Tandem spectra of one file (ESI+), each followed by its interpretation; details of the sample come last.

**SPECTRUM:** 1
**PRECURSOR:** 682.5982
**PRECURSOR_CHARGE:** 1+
327.2897(43.3) C20H39O3+
355.3223(13.2) C22H43O3+
367.3198(14.2) C23H43O3+
381.3031(19.5) C23H41O4+
383.3173(71.8) C23H43O4+
395.3528(54.7) C25H47O3+
409.3329(62.4) C25H45O4+
411.3482(30.9) C25H47O4+
577.5213(86.6) C37H69O4+ (loss of C4H11NO2)
595.6066(22.4) C39H79O3+ (loss of C2HNO3)
647.5965(100.0)
664.6604(54.3)
665.4723(15.0)
665.5873(13.6)
-> Level 3: TG 38:1 | C41H76O6 | [M+NH4]+. tR 9.0 min.

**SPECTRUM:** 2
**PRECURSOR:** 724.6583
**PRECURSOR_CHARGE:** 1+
135.1181(12.4) C10H15+
163.1461(8.6)
175.1470(7.2)
177.1626(8.4)
187.1463(7.6)
189.1629(8.8)
217.1930(11.1)
257.2240(9.2)
407.3665(100.0) C30H47+
425.3788(37.9) C30H49O+
689.6248(56.1) C48H81O2+ (loss of H2O + NH3)
707.5063(10.9)
707.6510(11.2)
724.6658(99.3) precursor
-> Likely formula C48H82O3 ([M+NH4]+, ion C48H86NO3+). tR 9.0 min.

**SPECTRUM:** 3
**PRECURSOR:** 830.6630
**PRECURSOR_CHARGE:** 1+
184.0736(14.9) C5H15NO4P+
195.0363(2.2)
689.6436(100.0) C45H85O4+ (loss of C2H8NO4P)
770.5845(3.1)
-> Composition C47H93NO8P+; not identified further. Class: Glycerophospholipids. tR 9.0 min.

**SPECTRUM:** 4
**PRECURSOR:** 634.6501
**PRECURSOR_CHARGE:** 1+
266.2853(27.5) C18H36N+
268.3002(0.9)
284.2955(4.7) C18H38NO+
368.3892(11.8) C24H50NO+
616.6393(35.0) C42H82NO+ (loss of H2O)
632.6183(0.8)
634.6498(100.0) precursor
-> Composition C42H84NO2+; not identified further. tR 9.1 min.

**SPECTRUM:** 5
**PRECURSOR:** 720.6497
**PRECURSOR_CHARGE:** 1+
184.0736(3.9)
311.2579(7.0) C19H35O3+
337.2736(7.8) C21H37O3+
339.2887(24.8) C21H39O3+
341.3044(4.1) C21H41O3+
419.3495(4.9)
421.3673(28.6) C27H49O3+
423.3841(11.7) C27H51O3+
449.3993(11.3) C29H53O3+
603.5361(4.2) C39H71O4+ (loss of C6H15NO)
621.6315(7.4)
685.6117(100.0) C45H81O4+ (loss of H2O + NH3)
703.6219(19.4) C45H83O5+ (loss of NH3)
720.6470(67.2) precursor
-> Fragments are those of a diacylglycerol. Mass fits DG 42:3, C45H82O5, as [M+NH4]+. tR 9.1 min.

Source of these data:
Organism or sample type: Homo sapiens
Method: positive mode QTOF
Strain: Huh-7
Material: cultured liver cells
Data set: Metabolomics Workbench ST000665 - GNPS - Nonalcoholic fatty liver disease (NAFLD) Studies
Repository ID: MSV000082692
